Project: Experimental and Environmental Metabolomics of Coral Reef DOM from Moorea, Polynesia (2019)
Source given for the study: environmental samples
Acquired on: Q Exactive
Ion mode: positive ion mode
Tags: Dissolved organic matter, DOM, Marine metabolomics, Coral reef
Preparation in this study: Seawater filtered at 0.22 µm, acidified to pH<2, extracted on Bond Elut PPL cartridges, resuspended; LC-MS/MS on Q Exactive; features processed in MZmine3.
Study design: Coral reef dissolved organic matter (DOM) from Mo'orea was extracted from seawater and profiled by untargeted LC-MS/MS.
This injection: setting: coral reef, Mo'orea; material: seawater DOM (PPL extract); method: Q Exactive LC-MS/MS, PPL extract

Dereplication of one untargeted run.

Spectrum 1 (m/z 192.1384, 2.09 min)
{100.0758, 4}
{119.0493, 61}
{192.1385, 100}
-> Composition C12H18NO+; not identified further. Class: Benzene and substituted derivatives. Confidence 1.00.
Peaks: 192.1385: C12H18NO+ precursor; 119.0493: C8H7O+ loss of C4H11N; 100.0758: C5H10NO+ loss of C7H8

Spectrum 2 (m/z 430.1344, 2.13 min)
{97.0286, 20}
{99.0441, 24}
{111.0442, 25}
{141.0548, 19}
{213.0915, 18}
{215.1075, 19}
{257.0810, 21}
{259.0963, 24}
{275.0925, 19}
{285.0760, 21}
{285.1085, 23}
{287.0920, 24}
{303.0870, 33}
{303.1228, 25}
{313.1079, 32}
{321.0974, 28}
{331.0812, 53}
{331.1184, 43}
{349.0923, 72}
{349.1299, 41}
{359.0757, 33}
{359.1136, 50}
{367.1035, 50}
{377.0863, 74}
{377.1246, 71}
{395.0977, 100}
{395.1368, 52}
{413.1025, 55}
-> Likely formula C18H20O11 ([M+NH4]+, ion C18H24NO11+). Confidence 0.94.
Peaks: 395.0977: C18H19O10+ loss of H2O + NH3; 377.0863: C18H17O9+ loss of 2 H2O + NH3; 367.1035: C17H19O9+ loss of CH5NO2; 359.0757: C18H15O8+ loss of H9NO3; 349.0923: C17H17O8+ loss of CH7NO3; 331.0812: C17H15O7+ loss of CH9NO4; 321.0974: C16H17O7+ loss of C2H7NO4; 303.1228: C17H19O5+ loss of CH5NO6; 303.0870: C16H15O6+ loss of C2H9NO5; 287.0920: C16H15O5+ loss of C2H9NO6; 285.0760: C16H13O5+ loss of C2H11NO6; 275.0925: C15H15O5+ loss of C3H9NO6; 259.0963: C15H15O4+ loss of C3H9NO7; 257.0810: C15H13O4+ loss of C3H11NO7; 215.1075: C14H15O2+; 213.0915: C14H13O2+; 141.0548: C7H9O3+; 111.0442: C6H7O2+; 99.0441: C5H7O2+; 97.0286: C5H5O2+

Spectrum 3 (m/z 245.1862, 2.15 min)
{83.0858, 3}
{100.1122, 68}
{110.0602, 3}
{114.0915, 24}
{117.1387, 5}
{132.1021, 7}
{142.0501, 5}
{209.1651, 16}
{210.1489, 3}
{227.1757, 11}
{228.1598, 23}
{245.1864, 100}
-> Likely formula C12H24N2O3 ([M+H]+, ion C12H25N2O3+). Confidence 0.99.
Chance of each structure for C12H24N2O3 [M+H]+: 0.09 6-(6-aminohexylamino)-6-oxohexanoic acid, NCCCCCCNC(=O)CCCCC(=O)O (in silico); 0.04 N-(6-aminohexanoyl)-6-aminohexanoic acid, NCCCCCC(=O)NCCCCCC(=O)O; 0.87 none of these
Peaks: 245.1864: C12H25N2O3+ precursor; 228.1598: C12H22NO3+ loss of NH3; 227.1757: C12H23N2O2+ loss of H2O; 210.1489: C12H20NO2+ loss of H2O + NH3; 209.1651: C12H21N2O+ loss of 2 H2O; 132.1021: C6H14NO2+ loss of C6H11NO; 117.1387: C6H17N2+ loss of C6H8O3; 114.0915: C6H12NO+ loss of C6H13NO2; 110.0602: C6H8NO+ loss of C6H17NO2; 100.1122: C6H14N+ loss of C6H11NO3; 83.0858: C6H11+ loss of C6H14N2O3

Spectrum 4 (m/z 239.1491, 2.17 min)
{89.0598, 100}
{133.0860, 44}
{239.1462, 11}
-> Composition C10H23O6+; not identified further. Class: Organooxygen compounds. Confidence 1.00.
Peaks: 133.0860: C6H13O3+ loss of C4H10O3; 89.0598: C4H9O2+ loss of C6H14O4

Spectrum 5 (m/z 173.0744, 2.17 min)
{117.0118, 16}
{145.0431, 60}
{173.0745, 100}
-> Likely formula C7H12N2OS ([M+H]+, ion C7H13N2OS+). Confidence 0.95.
Peaks: 173.0745: C7H13N2OS+ precursor; 145.0431: C5H9N2OS+ loss of C2H4; 117.0118: C3H5N2OS+ loss of C4H8

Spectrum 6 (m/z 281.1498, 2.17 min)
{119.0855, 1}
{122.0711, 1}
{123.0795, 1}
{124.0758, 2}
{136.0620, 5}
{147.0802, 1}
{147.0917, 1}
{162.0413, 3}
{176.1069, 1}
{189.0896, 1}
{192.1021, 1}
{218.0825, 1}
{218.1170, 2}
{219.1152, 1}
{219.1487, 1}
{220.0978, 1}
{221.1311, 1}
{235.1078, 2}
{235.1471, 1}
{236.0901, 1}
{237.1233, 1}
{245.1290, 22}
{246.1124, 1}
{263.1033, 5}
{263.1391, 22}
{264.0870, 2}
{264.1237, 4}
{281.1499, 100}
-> Composition C14H21N2O4+; not identified further. Confidence 0.97.
Peaks: 281.1499: C14H21N2O4+ precursor; 264.1237: C14H18NO4+ loss of NH3; 263.1391: C14H19N2O3+ loss of H2O; 246.1124: C14H16NO3+ loss of H2O + NH3; 245.1290: C14H17N2O2+ loss of 2 H2O; 237.1233: C12H17N2O3+ loss of C2H4O; 235.1078: C12H15N2O3+ loss of C2H6O; 220.0978: C12H14NO3+ loss of C2H7NO; 219.1487: C13H19N2O+ loss of CH2O3; 218.1170: C13H16NO2+ loss of CH5NO2; 192.1021: C11H14NO2+ loss of C3H7NO2; 176.1069: C11H14NO+ loss of C3H7NO3; 147.0917: C9H11N2+ loss of C5H10O4; 147.0802: C10H11O+ loss of C4H10N2O3; 124.0758: C7H10NO+ loss of C7H11NO3; 119.0855: C9H11+ loss of C5H10N2O4

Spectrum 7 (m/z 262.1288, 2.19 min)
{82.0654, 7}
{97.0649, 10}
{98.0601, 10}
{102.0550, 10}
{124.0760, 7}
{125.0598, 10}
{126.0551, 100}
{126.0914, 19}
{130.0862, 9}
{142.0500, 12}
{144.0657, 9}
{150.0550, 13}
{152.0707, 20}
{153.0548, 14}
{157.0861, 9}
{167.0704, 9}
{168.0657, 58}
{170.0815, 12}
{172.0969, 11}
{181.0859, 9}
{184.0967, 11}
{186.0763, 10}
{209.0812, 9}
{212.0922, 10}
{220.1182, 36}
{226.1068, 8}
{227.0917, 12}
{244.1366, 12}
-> Composition C11H20NO6+; not identified further. Confidence 1.00.
Peaks: 227.0917: C11H15O5+ loss of H2O + NH3; 226.1068: C11H16NO4+ loss of 2 H2O; 220.1182: C9H18NO5+ loss of C2H2O; 212.0922: C10H14NO4+ loss of CH6O2; 209.0812: C11H13O4+ loss of 2 H2O + NH3; 186.0763: C8H12NO4+ loss of C3H8O2; 184.0967: C9H14NO3+ loss of C2H6O3; 181.0859: C10H13O3+ loss of CH7NO3; 172.0969: C8H14NO3+ loss of C3H6O3; 170.0815: C8H12NO3+ loss of C3H8O3; 168.0657: C8H10NO3+ loss of C3H10O3; 167.0704: C9H11O3+ loss of C2H9NO3; 157.0861: C8H13O3+ loss of C3H7NO3; 153.0548: C8H9O3+ loss of C3H11NO3; 152.0707: C8H10NO2+ loss of C3H10O4; 150.0550: C8H8NO2+ loss of C3H12O4; 144.0657: C6H10NO3+ loss of C5H10O3; 142.0500: C6H8NO3+ loss of C5H12O3; 130.0862: C6H12NO2+ loss of C5H8O4; 126.0914: C7H12NO+ loss of C4H8O5; 126.0551: C6H8NO2+ loss of C5H12O4; 125.0598: C7H9O2+ loss of C4H11NO4; 124.0760: C7H10NO+ loss of C4H10O5; 102.0550: C4H8NO2+ loss of C7H12O4; 98.0601: C5H8NO+ loss of C6H12O5; 97.0649: C6H9O+ loss of C5H11NO5; 82.0654: C5H8N+ loss of C6H12O6

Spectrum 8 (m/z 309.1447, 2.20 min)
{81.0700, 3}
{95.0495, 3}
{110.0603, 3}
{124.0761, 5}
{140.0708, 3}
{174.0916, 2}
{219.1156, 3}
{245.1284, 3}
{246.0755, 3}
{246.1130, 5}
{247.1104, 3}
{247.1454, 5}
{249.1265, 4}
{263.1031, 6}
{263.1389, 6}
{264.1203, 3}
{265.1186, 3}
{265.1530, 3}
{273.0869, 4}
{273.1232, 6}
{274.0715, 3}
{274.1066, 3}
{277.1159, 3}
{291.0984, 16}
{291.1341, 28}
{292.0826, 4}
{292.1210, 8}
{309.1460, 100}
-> Composition C15H21N2O5+; not identified further. Confidence 0.99.
Peaks: 309.1460: C15H21N2O5+ precursor; 291.1341: C15H19N2O4+ loss of H2O; 273.1232: C15H17N2O3+ loss of 2 H2O; 265.1186: C13H17N2O4+ loss of C2H4O; 263.1389: C14H19N2O3+ loss of CH2O2; 263.1031: C13H15N2O4+ loss of C2H6O; 247.1454: C14H19N2O2+ loss of CH2O3; 246.1130: C14H16NO3+ loss of CH5NO2; 246.0755: C13H12NO4+ loss of C2H9NO; 245.1284: C14H17N2O2+ loss of CH2O2 + H2O; 174.0916: C11H12NO+ loss of C4H9NO4; 140.0708: C7H10NO2+ loss of C8H11NO3; 124.0761: C7H10NO+ loss of C8H11NO4; 110.0603: C6H8NO+ loss of C9H13NO4; 95.0495: C6H7O+; 81.0700: C6H9+

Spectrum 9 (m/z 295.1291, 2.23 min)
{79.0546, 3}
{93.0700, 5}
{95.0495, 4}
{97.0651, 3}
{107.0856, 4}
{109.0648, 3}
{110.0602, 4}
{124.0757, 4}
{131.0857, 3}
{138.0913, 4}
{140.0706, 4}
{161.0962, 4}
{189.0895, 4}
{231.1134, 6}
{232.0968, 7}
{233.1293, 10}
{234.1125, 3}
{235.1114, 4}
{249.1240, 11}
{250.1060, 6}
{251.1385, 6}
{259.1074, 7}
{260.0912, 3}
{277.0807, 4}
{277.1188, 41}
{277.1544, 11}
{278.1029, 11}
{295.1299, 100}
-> Composition C14H19N2O5+; not identified further. Confidence 1.00.
Peaks: 295.1299: C14H19N2O5+ precursor; 278.1029: C14H16NO5+ loss of NH3; 277.1188: C14H17N2O4+ loss of H2O; 260.0912: C14H14NO4+ loss of H2O + NH3; 259.1074: C14H15N2O3+ loss of 2 H2O; 251.1385: C13H19N2O3+ loss of CO2; 249.1240: C13H17N2O3+ loss of CH2O2; 234.1125: C13H16NO3+ loss of CH3NO2; 233.1293: C13H17N2O2+ loss of CH2O3; 232.0968: C13H14NO3+ loss of CH5NO2; 231.1134: C13H15N2O2+ loss of CH2O2 + H2O; 161.0962: C11H13O+ loss of C3H6N2O4; 140.0706: C7H10NO2+ loss of C7H9NO3; 138.0913: C8H12NO+ loss of C6H7NO4; 131.0857: C10H11+ loss of C4H8N2O5; 124.0757: C7H10NO+ loss of C7H9NO4; 110.0602: C6H8NO+ loss of C8H11NO4; 109.0648: C7H9O+ loss of C7H10N2O4; 107.0856: C8H11+ loss of C6H8N2O5; 97.0651: C6H9O+ loss of C8H10N2O4; 95.0495: C6H7O+; 93.0700: C7H9+; 79.0546: C6H7+

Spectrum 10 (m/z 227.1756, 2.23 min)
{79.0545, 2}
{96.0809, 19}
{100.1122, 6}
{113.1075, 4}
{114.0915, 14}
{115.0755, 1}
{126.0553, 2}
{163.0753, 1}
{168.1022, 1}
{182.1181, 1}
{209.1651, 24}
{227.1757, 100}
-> Composition C12H23N2O2+; not identified further. Confidence 0.99.
Peaks: 227.1757: C12H23N2O2+ precursor; 209.1651: C12H21N2O+ loss of H2O; 182.1181: C10H16NO2+ loss of C2H7N; 168.1022: C9H14NO2+ loss of C3H9N; 126.0553: C6H8NO2+ loss of C6H15N; 115.0755: C6H11O2+ loss of C6H12N2; 114.0915: C6H12NO+ loss of C6H11NO; 113.1075: C6H13N2+ loss of C6H10O2; 100.1122: C6H14N+ loss of C6H9NO2; 96.0809: C6H10N+ loss of C6H13NO2; 79.0545: C6H7+ loss of C6H16N2O2

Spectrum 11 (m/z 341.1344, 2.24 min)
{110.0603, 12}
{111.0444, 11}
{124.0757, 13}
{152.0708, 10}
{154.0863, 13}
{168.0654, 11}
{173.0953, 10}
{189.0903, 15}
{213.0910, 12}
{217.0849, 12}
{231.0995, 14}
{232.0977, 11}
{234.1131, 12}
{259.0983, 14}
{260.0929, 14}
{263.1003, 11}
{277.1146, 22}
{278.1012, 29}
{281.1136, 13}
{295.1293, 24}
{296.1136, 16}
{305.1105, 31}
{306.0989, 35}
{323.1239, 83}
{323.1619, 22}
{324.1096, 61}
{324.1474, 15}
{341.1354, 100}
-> Composition C15H21N2O7+; not identified further. Confidence 1.00.
Peaks: 341.1354: C15H21N2O7+ precursor; 323.1239: C15H19N2O6+ loss of H2O; 296.1136: C14H18NO6+ loss of CH3NO; 295.1293: C14H19N2O5+ loss of CH2O2; 281.1136: C13H17N2O5+ loss of C2H4O2; 260.0929: C14H14NO4+ loss of CH7NO3; 234.1131: C13H16NO3+ loss of C2H5NO4; 232.0977: C13H14NO3+ loss of C2H7NO4; 213.0910: C14H13O2+ loss of CH8N2O5; 189.0903: C12H13O2+ loss of C3H8N2O5; 173.0953: C12H13O+ loss of C3H8N2O6; 168.0654: C8H10NO3+ loss of C7H11NO4; 154.0863: C8H12NO2+ loss of C7H9NO5; 152.0708: C8H10NO2+ loss of C7H11NO5; 124.0757: C7H10NO+; 111.0444: C6H7O2+; 110.0603: C6H8NO+

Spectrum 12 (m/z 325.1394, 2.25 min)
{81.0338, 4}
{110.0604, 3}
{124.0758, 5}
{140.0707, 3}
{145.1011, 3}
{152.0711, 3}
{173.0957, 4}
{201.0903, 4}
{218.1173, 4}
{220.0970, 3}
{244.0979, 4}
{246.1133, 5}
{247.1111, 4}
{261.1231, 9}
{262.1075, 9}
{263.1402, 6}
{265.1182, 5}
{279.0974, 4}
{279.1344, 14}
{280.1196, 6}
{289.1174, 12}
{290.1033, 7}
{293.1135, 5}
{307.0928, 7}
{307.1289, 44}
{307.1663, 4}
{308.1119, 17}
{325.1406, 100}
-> Composition C15H21N2O6+; not identified further. Confidence 0.99.
Peaks: 325.1406: C15H21N2O6+ precursor; 307.1289: C15H19N2O5+ loss of H2O; 293.1135: C14H17N2O5+ loss of CH4O; 290.1033: C15H16NO5+ loss of H2O + NH3; 279.1344: C14H19N2O4+ loss of CH2O2; 279.0974: C13H15N2O5+ loss of C2H6O; 265.1182: C13H17N2O4+ loss of C2H4O2; 263.1402: C14H19N2O3+ loss of CH2O3; 262.1075: C14H16NO4+ loss of CH5NO2; 261.1231: C14H17N2O3+ loss of CH2O2 + H2O; 246.1133: C14H16NO3+ loss of CH5NO3; 244.0979: C14H14NO3+ loss of CH7NO3; 220.0970: C12H14NO3+ loss of C3H7NO3; 218.1173: C13H16NO2+ loss of C2H5NO4; 201.0903: C13H13O2+ loss of C2H8N2O4; 173.0957: C12H13O+ loss of C3H8N2O5; 152.0711: C8H10NO2+ loss of C7H11NO4; 145.1011: C11H13+ loss of C4H8N2O6; 140.0707: C7H10NO2+ loss of C8H11NO4; 124.0758: C7H10NO+; 110.0604: C6H8NO+; 81.0338: C5H5O+

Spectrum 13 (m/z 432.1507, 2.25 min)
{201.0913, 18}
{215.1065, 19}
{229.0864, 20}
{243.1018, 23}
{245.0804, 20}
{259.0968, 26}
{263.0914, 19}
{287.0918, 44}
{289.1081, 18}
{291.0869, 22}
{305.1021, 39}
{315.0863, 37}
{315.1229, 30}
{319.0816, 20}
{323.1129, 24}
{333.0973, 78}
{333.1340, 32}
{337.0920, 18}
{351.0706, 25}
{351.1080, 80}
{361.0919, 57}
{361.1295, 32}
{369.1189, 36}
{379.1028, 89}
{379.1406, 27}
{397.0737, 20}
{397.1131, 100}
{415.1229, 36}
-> Likely formula C18H22O11 ([M+NH4]+, ion C18H26NO11+). Confidence 0.90.
Peaks: 415.1229: C18H23O11+ loss of NH3; 397.1131: C18H21O10+ loss of H2O + NH3; 379.1028: C18H19O9+ loss of 2 H2O + NH3; 369.1189: C17H21O9+ loss of CH5NO2; 361.0919: C18H17O8+ loss of H9NO3; 351.1080: C17H19O8+ loss of CH7NO3; 351.0706: C16H15O9+ loss of C2H11NO2; 337.0920: C16H17O8+ loss of C2H9NO3; 333.0973: C17H17O7+ loss of CH9NO4; 323.1129: C16H19O7+ loss of C2H7NO4; 319.0816: C16H15O7+ loss of C2H11NO4; 315.0863: C17H15O6+ loss of CH11NO5; 305.1021: C16H17O6+ loss of C2H9NO5; 291.0869: C15H15O6+ loss of C3H11NO5; 289.1081: C16H17O5+ loss of C2H9NO6; 287.0918: C16H15O5+ loss of C2H11NO6; 263.0914: C14H15O5+ loss of C4H11NO6; 259.0968: C15H15O4+ loss of C3H11NO7; 243.1018: C15H15O3+ loss of C3H11NO8; 229.0864: C14H13O3+; 215.1065: C14H15O2+; 201.0913: C13H13O2+

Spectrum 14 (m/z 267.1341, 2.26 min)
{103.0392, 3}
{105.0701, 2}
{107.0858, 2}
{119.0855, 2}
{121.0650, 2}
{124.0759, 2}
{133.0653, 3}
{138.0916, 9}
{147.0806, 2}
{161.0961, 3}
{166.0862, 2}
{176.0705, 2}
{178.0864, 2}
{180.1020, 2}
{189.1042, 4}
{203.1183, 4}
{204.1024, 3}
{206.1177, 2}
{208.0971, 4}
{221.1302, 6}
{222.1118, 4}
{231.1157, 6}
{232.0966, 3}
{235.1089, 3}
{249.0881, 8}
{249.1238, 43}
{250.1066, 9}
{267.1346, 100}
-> Composition C13H19N2O4+; not identified further. Confidence 0.95.
Peaks: 267.1346: C13H19N2O4+ precursor; 249.1238: C13H17N2O3+ loss of H2O; 235.1089: C12H15N2O3+ loss of CH4O; 232.0966: C13H14NO3+ loss of H2O + NH3; 222.1118: C12H16NO3+ loss of CH3NO; 208.0971: C11H14NO3+ loss of C2H5NO; 206.1177: C12H16NO2+ loss of CH3NO2; 204.1024: C12H14NO2+ loss of CH5NO2; 203.1183: C12H15N2O+ loss of CH2O2 + H2O; 180.1020: C10H14NO2+ loss of C3H5NO2; 178.0864: C10H12NO2+ loss of C3H7NO2; 176.0705: C10H10NO2+ loss of C3H9NO2; 166.0862: C9H12NO2+ loss of C4H7NO2; 161.0961: C11H13O+ loss of C2H6N2O3; 147.0806: C10H11O+ loss of C3H8N2O3; 138.0916: C8H12NO+ loss of C5H7NO3; 133.0653: C9H9O+ loss of C4H10N2O3; 124.0759: C7H10NO+ loss of C6H9NO3; 121.0650: C8H9O+ loss of C5H10N2O3; 119.0855: C9H11+ loss of C4H8N2O4; 107.0858: C8H11+ loss of C5H8N2O4; 105.0701: C8H9+ loss of C5H10N2O4; 103.0392: C4H7O3+ loss of C9H12N2O

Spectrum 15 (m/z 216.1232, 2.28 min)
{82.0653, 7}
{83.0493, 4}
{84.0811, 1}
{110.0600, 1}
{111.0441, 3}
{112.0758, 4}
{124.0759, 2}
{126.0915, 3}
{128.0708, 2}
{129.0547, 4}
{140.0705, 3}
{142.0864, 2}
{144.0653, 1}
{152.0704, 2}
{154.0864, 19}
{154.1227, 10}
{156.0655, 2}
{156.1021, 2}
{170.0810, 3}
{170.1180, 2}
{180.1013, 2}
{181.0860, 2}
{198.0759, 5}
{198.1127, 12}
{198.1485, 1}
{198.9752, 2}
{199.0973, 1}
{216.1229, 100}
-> Likely formula C10H17NO4 ([M+H]+, ion C10H18NO4+). Confidence 0.86.
Peaks: 216.1229: C10H18NO4+ precursor; 199.0973: C10H15O4+ loss of NH3; 198.1127: C10H16NO3+ loss of H2O; 181.0860: C10H13O3+ loss of H2O + NH3; 180.1013: C10H14NO2+ loss of 2 H2O; 170.1180: C9H16NO2+ loss of CH2O2; 170.0810: C8H12NO3+ loss of C2H6O; 156.1021: C8H14NO2+ loss of C2H4O2; 156.0655: C7H10NO3+ loss of C3H8O; 154.1227: C9H16NO+ loss of CH2O3; 154.0864: C8H12NO2+ loss of C2H6O2; 152.0704: C8H10NO2+ loss of C2H8O2; 144.0653: C6H10NO3+ loss of C4H8O; 142.0864: C7H12NO2+ loss of C3H6O2; 140.0705: C7H10NO2+ loss of C3H8O2; 129.0547: C6H9O3+ loss of C4H9NO; 128.0708: C6H10NO2+ loss of C4H8O2; 126.0915: C7H12NO+ loss of C3H6O3; 124.0759: C7H10NO+ loss of C3H8O3; 112.0758: C6H10NO+ loss of C4H8O3; 111.0441: C6H7O2+ loss of C4H11NO2; 110.0600: C6H8NO+ loss of C4H10O3; 84.0811: C5H10N+ loss of C5H8O4; 83.0493: C5H7O+ loss of C5H11NO3; 82.0653: C5H8N+ loss of C5H10O4

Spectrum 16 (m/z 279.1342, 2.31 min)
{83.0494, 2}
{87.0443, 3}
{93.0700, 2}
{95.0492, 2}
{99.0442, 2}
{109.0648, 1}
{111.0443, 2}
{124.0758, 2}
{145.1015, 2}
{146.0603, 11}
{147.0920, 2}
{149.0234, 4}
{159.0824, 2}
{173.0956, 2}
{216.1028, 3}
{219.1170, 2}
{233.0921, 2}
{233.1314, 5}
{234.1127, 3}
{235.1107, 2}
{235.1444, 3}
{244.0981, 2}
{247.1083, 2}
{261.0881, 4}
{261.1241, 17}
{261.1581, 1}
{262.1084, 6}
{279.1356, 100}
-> Tentative composition C14H19N2O4+. Confidence 0.72.
Peaks: 279.1356: C14H19N2O4+ precursor; 262.1084: C14H16NO4+ loss of NH3; 261.1241: C14H17N2O3+ loss of H2O; 247.1083: C13H15N2O3+ loss of CH4O; 235.1444: C13H19N2O2+ loss of CO2; 234.1127: C13H16NO3+ loss of CH3NO; 233.0921: C12H13N2O3+ loss of C2H6O; 216.1028: C13H14NO2+ loss of CH5NO2; 173.0956: C12H13O+ loss of C2H6N2O3; 149.0234: C8H5O3+ loss of C6H14N2O; 147.0920: C9H11N2+ loss of C5H8O4; 146.0603: C9H8NO+ loss of C5H11NO3; 145.1015: C11H13+ loss of C3H6N2O4; 124.0758: C7H10NO+ loss of C7H9NO3; 111.0443: C6H7O2+ loss of C8H12N2O2; 109.0648: C7H9O+ loss of C7H10N2O3; 99.0442: C5H7O2+ loss of C9H12N2O2; 95.0492: C6H7O+ loss of C8H12N2O3; 93.0700: C7H9+ loss of C7H10N2O4; 87.0443: C4H7O2+ loss of C10H12N2O2; 83.0494: C5H7O+ loss of C9H12N2O3

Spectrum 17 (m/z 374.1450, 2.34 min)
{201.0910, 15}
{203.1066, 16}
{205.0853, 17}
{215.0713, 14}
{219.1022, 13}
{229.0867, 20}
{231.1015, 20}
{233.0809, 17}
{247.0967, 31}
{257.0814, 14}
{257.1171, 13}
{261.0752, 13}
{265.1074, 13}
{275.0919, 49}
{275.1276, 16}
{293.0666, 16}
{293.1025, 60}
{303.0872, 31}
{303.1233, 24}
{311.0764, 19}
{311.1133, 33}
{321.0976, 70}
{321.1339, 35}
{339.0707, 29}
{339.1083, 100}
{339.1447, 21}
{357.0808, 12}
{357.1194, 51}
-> Likely formula C16H20O9 ([M+NH4]+, ion C16H24NO9+). Confidence 0.99.
Peaks: 357.1194: C16H21O9+ loss of NH3; 339.1083: C16H19O8+ loss of H2O + NH3; 321.0976: C16H17O7+ loss of 2 H2O + NH3; 311.1133: C15H19O7+ loss of CH5NO2; 311.0764: C14H15O8+ loss of C2H9NO; 303.0872: C16H15O6+ loss of H9NO3; 293.1025: C15H17O6+ loss of CH7NO3; 293.0666: C14H13O7+ loss of C2H11NO2; 275.0919: C15H15O5+ loss of CH9NO4; 265.1074: C14H17O5+ loss of C2H7NO4; 261.0752: C14H13O5+ loss of C2H11NO4; 257.0814: C15H13O4+ loss of CH11NO5; 247.0967: C14H15O4+ loss of C2H9NO5; 233.0809: C13H13O4+ loss of C3H11NO5; 231.1015: C14H15O3+ loss of C2H9NO6; 229.0867: C14H13O3+ loss of C2H11NO6; 219.1022: C13H15O3+ loss of C3H9NO6; 215.0713: C13H11O3+ loss of C3H13NO6; 205.0853: C12H13O3+ loss of C4H11NO6; 203.1066: C13H15O2+ loss of C3H9NO7; 201.0910: C13H13O2+ loss of C3H11NO7

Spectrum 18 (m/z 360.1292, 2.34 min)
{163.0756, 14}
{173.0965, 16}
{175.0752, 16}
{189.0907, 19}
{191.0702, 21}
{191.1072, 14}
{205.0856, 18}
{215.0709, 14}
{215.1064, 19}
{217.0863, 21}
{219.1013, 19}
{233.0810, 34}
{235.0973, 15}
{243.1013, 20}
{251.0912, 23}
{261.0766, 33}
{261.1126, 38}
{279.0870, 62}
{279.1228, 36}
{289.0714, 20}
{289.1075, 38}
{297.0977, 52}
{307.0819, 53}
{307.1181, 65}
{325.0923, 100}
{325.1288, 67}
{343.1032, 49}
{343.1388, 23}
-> Likely formula C15H18O9 ([M+NH4]+, ion C15H22NO9+). Confidence 0.99.
Peaks: 343.1032: C15H19O9+ loss of NH3; 325.0923: C15H17O8+ loss of H2O + NH3; 307.0819: C15H15O7+ loss of 2 H2O + NH3; 297.0977: C14H17O7+ loss of CH5NO2; 289.0714: C15H13O6+ loss of H9NO3; 279.0870: C14H15O6+ loss of CH7NO3; 261.0766: C14H13O5+ loss of CH9NO4; 251.0912: C13H15O5+ loss of C2H7NO4; 235.0973: C13H15O4+ loss of C2H7NO5; 233.0810: C13H13O4+ loss of C2H9NO5; 219.1013: C13H15O3+ loss of C2H7NO6; 217.0863: C13H13O3+ loss of C2H9NO6; 215.1064: C14H15O2+ loss of CH7NO7; 215.0709: C13H11O3+ loss of C2H11NO6; 205.0856: C12H13O3+ loss of C3H9NO6; 191.1072: C12H15O2+ loss of C3H7NO7; 191.0702: C11H11O3+ loss of C4H11NO6; 189.0907: C12H13O2+ loss of C3H9NO7; 175.0752: C11H11O2+ loss of C4H11NO7; 173.0965: C12H13O+ loss of C3H9NO8; 163.0756: C10H11O2+ loss of C5H11NO7

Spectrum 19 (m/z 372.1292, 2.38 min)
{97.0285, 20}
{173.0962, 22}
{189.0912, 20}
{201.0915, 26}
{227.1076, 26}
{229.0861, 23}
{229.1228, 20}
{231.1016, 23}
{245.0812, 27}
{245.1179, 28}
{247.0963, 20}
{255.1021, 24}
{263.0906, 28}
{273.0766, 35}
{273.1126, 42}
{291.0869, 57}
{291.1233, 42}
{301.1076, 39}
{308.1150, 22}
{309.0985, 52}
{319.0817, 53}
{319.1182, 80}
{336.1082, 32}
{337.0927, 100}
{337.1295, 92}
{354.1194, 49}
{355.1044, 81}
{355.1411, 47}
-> Composition C16H22NO9+; not identified further. Confidence 1.00.
Peaks: 354.1194: C16H20NO8+ loss of H2O; 337.0927: C16H17O8+ loss of H2O + NH3; 336.1082: C16H18NO7+ loss of 2 H2O; 319.0817: C16H15O7+ loss of 2 H2O + NH3; 291.0869: C15H15O6+ loss of CH7NO3; 273.0766: C15H13O5+ loss of CH9NO4; 247.0963: C14H15O4+ loss of C2H7NO5; 245.1179: C15H17O3+ loss of CH5NO6; 245.0812: C14H13O4+ loss of C2H9NO5; 231.1016: C14H15O3+ loss of C2H7NO6; 229.1228: C15H17O2+ loss of CH5NO7; 229.0861: C14H13O3+ loss of C2H9NO6; 227.1076: C15H15O2+ loss of CH7NO7; 201.0915: C13H13O2+ loss of C3H9NO7; 189.0912: C12H13O2+ loss of C4H9NO7; 173.0962: C12H13O+ loss of C4H9NO8; 97.0285: C5H5O2+

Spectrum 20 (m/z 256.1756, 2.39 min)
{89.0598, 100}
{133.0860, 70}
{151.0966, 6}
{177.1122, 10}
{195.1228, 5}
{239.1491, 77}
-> C10H22O6, seen as [M+NH4]+; assigned to pentaethylene glycol, OCCOCCOCCOCCOCCO. Class: Organooxygen compounds. Confidence 0.91.
Chance of each structure for C10H22O6 [M+NH4]+: 0.91 pentaethylene glycol, OCCOCCOCCOCCOCCO; 0.09 none of these
Peaks: 239.1491: C10H23O6+ loss of NH3; 195.1228: C8H19O5+ (*OCCOCCOCCOCCO); 177.1122: C8H17O4+ (*CCOCCOCCOCCO); 151.0966: C6H15O4+ (*OCCOCCOCCO); 133.0860: C6H13O3+ (*CCOCCOCCO); 89.0598: C4H9O2+ (*CCOCCO)
